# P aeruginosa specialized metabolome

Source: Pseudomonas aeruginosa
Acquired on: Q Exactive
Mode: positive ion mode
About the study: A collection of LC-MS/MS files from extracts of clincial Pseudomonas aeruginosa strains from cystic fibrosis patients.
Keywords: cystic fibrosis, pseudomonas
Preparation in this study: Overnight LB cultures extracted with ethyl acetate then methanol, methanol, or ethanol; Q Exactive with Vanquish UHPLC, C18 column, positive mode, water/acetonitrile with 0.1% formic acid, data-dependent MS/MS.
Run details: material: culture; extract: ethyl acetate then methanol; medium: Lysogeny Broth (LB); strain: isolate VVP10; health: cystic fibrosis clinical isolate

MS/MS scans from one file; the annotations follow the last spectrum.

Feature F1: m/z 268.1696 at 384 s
strong (>30%): 268.1691 [precursor]
medium (5-30%): 210.0915 [C14H12NO+ (loss of C4H10)] 183.0678 [C12H9NO+•] 159.0677 [C10H9NO+•]
weak (<5%): 211.1003 196.0758 [C13H10NO+ (loss of C5H12)] 184.0759 [C12H10NO+ (loss of C6H12)] 118.9307 67.0543 [C5H7+] 57.0700 [C4H9+]
Feature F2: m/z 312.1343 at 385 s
strong (>30%): 312.1339 [precursor] 266.1287 [C16H16N3O+ (loss of CH2O2)] 185.0708 [C11H9N2O+]
medium (5-30%): 248.1180 [C16H14N3+ (loss of CH2O2 + H2O)] 213.0658 [C12H9N2O2+ (loss of C5H9NO)] 207.1745 181.0771 167.0604 [C11H7N2+] 151.1117
weak (<5%): 186.9707 139.0019 86.0047 84.8875 81.0705 55.9681 53.0405 51.9517
Feature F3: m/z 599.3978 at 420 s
strong (>30%): 185.1528 [C11H21O2+]
medium (5-30%): 599.3994 [precursor] 89.0593 [C4H9O2+] 57.0699 [C4H9+]
weak (<5%): 583.8963 422.1300 313.3428
Feature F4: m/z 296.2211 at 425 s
strong (>30%): 254.2104 [C15H28NO2+ (loss of C2H2O)]
medium (5-30%): 254.2861 236.1987 226.2153 140.1428 [C9H18N+] 114.0910 [C6H12NO+] 86.0960 [C5H12N+] 71.0855 [C5H11+] 69.0697 [C5H9+] 57.0700 [C4H9+]
weak (<5%): 97.1011 [C7H13+] 60.0444 [C2H6NO+] 55.0544
Feature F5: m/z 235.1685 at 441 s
strong (>30%): 235.1681 [precursor] 57.0699 [C4H9+]
medium (5-30%): 179.1059 [C11H15O2+ (loss of C4H8)]
weak (<5%): 219.1371 [C14H19O2+ (loss of CH4)] 123.0435 [C7H7O2+]
Feature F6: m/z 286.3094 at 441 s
strong (>30%): 286.3091 [precursor] 58.0651 [C3H8N+]
medium (5-30%): 262.8922 235.8948 229.8924 186.0540 175.0619 62.0600 [C2H8NO+] 57.0699 [C4H9+]
weak (<5%): 268.3001 [C18H38N+ (loss of H2O)] 263.8925 245.1273 234.8962 230.8884 118.9667 116.9721 88.0098
Feature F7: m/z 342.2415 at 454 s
strong (>30%): 342.2410 [precursor]
medium (5-30%): 172.0750 [C11H10NO+] 159.0671 [C10H9NO+•]
weak (<5%): 324.2301 270.8159 244.1332 [C15H18NO2+ (loss of C7H14)] 212.1083 200.1063 [C13H14NO+] 198.0905 [C13H12NO+] 188.0701 [C11H10NO2+] 186.0907 [C12H12NO+] 184.8846 184.0740 176.0705 [C10H10NO2+] 175.0621 [C10H9NO2+•] 173.0832 162.0544 [C9H8NO2+] 119.0499 [C8H7O+] 94.8767 82.9335 81.0697 [C6H9+] 69.0697 [C5H9+] 55.0543 [C4H7+]
Feature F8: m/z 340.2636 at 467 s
strong (>30%): 340.2628 [precursor]
medium (5-30%): 172.0755 [C11H10NO+] 159.0679 [C10H9NO+•]
weak (<5%): 242.1535 [C16H20NO+ (loss of C7H14)] 214.1225 [C14H16NO+] 200.1072 [C13H14NO+] 198.0910 [C13H12NO+] 186.0911 [C12H12NO+] 184.0740 173.0832 160.0759 [C10H10NO+] 148.0452
Feature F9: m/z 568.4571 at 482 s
strong (>30%): 568.4563 [precursor] 368.3512 [C23H46NO2+] 311.2938 [C20H39O2+] 102.0913 [C5H12NO+]
medium (5-30%): 123.1167 [C9H15+] 84.0808 [C5H10N+] 81.0699 [C6H9+] 57.0701 [C4H9+]
weak (<5%): 214.8605 202.8442 128.9005 128.1070 [C7H14NO+] 109.1008 107.8993 97.1010 95.0853 [C7H11+] 85.1009 [C6H13+] 71.0855 [C5H11+] 69.0699 67.0542 [C5H7+] 62.0602 [C2H8NO+] 58.0653 57.0726
Feature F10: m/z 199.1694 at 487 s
strong (>30%): 111.1167 [C8H15+ (loss of C4H8O2)] 74.0964 69.0699 [C5H9+]
medium (5-30%): 181.1152 169.0790 158.1539 134.9725 100.0757 71.0492 [C4H7O+] 55.0545 [C4H7+]
weak (<5%): 153.1022 116.9615 115.9645 99.9910 93.9461 83.0853 [C6H11+] 79.0540 75.9355 71.9835 57.0700
Feature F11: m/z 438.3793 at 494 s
strong (>30%): 421.3531 [C23H49O6+ (loss of NH3)] 227.1994 89.0596 71.0855 [C5H11+] 57.0701 [C4H9+]
medium (5-30%): 438.3782 [precursor] 421.3035 421.0211 239.1492 [C10H23O6+] 133.0862 85.1013 [C6H13+]
weak (<5%): 337.3060 101.9076
Feature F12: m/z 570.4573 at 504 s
strong (>30%): 227.2004 [C14H27O2+] 89.0596 [C4H9O2+]
medium (5-30%): 553.3996 473.1947 133.0855 [C6H13O3+] 87.0444 [C4H7O2+] 85.1014 [C6H13+] 71.0854 [C5H11+] 57.0702 [C4H9+]
weak (<5%): 215.1633 [C12H23O3+] 160.0344 66.0955 65.9891
Feature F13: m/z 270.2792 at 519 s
strong (>30%): 270.2788 [precursor] 71.0856 [C5H11+]
medium (5-30%): 158.1542 [C9H20NO+] 57.0700 [C4H9+]
weak (<5%): 215.9662 105.0342 64.9409
Feature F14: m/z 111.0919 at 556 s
strong (>30%): 111.0916 [precursor]
medium (5-30%): 97.0095 88.0042 70.0652 [C4H8N+ (loss of C2H3N)] 68.0495 [C4H6N+ (loss of C2H5N)]
weak (<5%): 106.0146 96.0681 96.0554 94.0651 [C6H8N+ (loss of NH3)] 87.0038 84.0808 [C5H10N+ (loss of HCN)] 83.0604 [C4H7N2+ (loss of C2H4)] 78.9988 71.0729 69.0447 [C3H5N2+ (loss of C3H6)] 56.0496 [C3H6N+ (loss of C3H5N)] 55.0544
Feature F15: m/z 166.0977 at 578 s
strong (>30%): 166.0973 [precursor] 124.0870 [C6H10N3+ (loss of C2H2O)]
medium (5-30%): 148.0868 [C8H10N3+ (loss of H2O)] 125.0905 125.0822 125.0709 [C6H9N2O+ (loss of C2H3N)] 120.0807 107.0604 [C6H7N2+ (loss of C2H5NO)] 83.0603 [C4H7N2+ (loss of C4H5NO)]
weak (<5%): 149.1075 123.0916 [C7H11N2+ (loss of HNCO)] 123.0748 122.0712 97.0764 81.0448 70.0652 56.0498
Feature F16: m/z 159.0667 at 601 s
strong (>30%): 159.0665 [precursor] 136.0505 118.0400 [C6H4N3+ (loss of C2H3N)] 66.0340 [C4H4N+ (loss of C4H3N3)]
medium (5-30%): 132.0560 [C7H6N3+ (loss of HCN)] 113.1153 109.0395 87.0999 77.0134 [C4HN2+ (loss of C4H6N2)] 67.0292 [C3H3N2+ (loss of C5H4N2)] 56.0498
weak (<5%): 112.1121 103.0583 102.0548 91.0290 86.0965 57.0531 53.0025

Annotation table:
F1 (268.1696): Ion C18H22NO+; neutral C18H21NO, RDBE 9; structure open.
F2 (312.1343): Ion C17H18N3O3+, likely [M+H]+ of C17H17N3O3; structure open.
Ranked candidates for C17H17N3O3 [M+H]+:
- CC(C)C(NC(=O)c1cc2c(cn1)[nH]c1ccccc12)C(=O)O 0.31
- CC(C)C(NC(=O)c1nccc2c1[nH]c1ccccc12)C(=O)O (in silico) 0.09
- something else 0.60
F3 (599.3978): Ion C29H59O12+, likely [M+H]+ of C29H58O12; structure open.
Ranked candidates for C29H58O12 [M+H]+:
- CCCCCCCCC(=O)OCCOCCOCCOCCOCCOCCOCCOCCOCCOCCO 0.49
- something else 0.51
F4 (296.2211): Ion formula C17H30NO3+; adduct and structure open.
F5 (235.1685): Putatively 3,5-Ditert-butyl-4-hydroxybenzaldehyde (C15H22O2, [M+H]+): CC(C)(C)c1cc(C=O)cc(C(C)(C)C)c1O The isomer Petasol (C=C(C)C1CC2(C)C(=CC1=O)CCC(O)C2C) fits about as well.
F6 (286.3094): Ion formula C18H40NO+; adduct and structure open.
F7 (342.2415): Ion C22H32NO2+, likely [M+H]+ of C22H31NO2; structure open.
F8 (340.2636): Ion C23H34NO+, likely [M+H]+ of C23H33NO; structure open. Likely class: Quinolines and derivatives.
Ranked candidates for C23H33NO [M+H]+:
- CCCCC=CCCCCCCCCc1cc(=O)c2ccccc2[nH]1 (in silico) 0.14
- something else 0.86
F9 (568.4571): Ion formula C33H62NO6+; adduct and structure open.
F10 (199.1694): Ion C12H23O2+, likely [M+H]+ of C12H22O2; structure open.
F11 (438.3793): Ion C23H52NO6+, likely [M+NH4]+ of C23H48O6; structure open.
Ranked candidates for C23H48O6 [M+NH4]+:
- 2-[2-[2-[2-(2-tridecoxyethoxy)ethoxy]ethoxy]ethoxy]ethanol, CCCCCCCCCCCCCOCCOCCOCCOCCOCCO 0.30
- something else 0.70
F12 (570.4573): Ion C29H64NO9+, likely [M+NH4]+ of C29H60O9; structure open.
Ranked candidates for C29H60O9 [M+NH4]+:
- CCCCCCCCCCCCCOCCOCCOCCOCCOCCOCCOCCOCCO 0.30
- CC(C)CCCCCCCCCCOCCOCCOCCOCCOCCOCCOCCOCCO 0.06
- CCCCCCCCCCCOCCOCCOCCOCCOCCOCCOCCOCCOCC (in silico) 0.05
- CCCCCCCCCCOCCOCCOCCOCCOCCOCCOCCOCCOC(C)C 0.03
- something else 0.56
F13 (270.2792): Ion formula C17H36NO+; adduct and structure open. May be an in-source fragment.
F14 (111.0919): Ion formula C6H11N2+; adduct and structure open.
F15 (166.0977): Ion C8H12N3O+, likely [M+H]+ of C8H11N3O; structure open.
F16 (159.0667): Ion formula C8H7N4+; adduct and structure open.
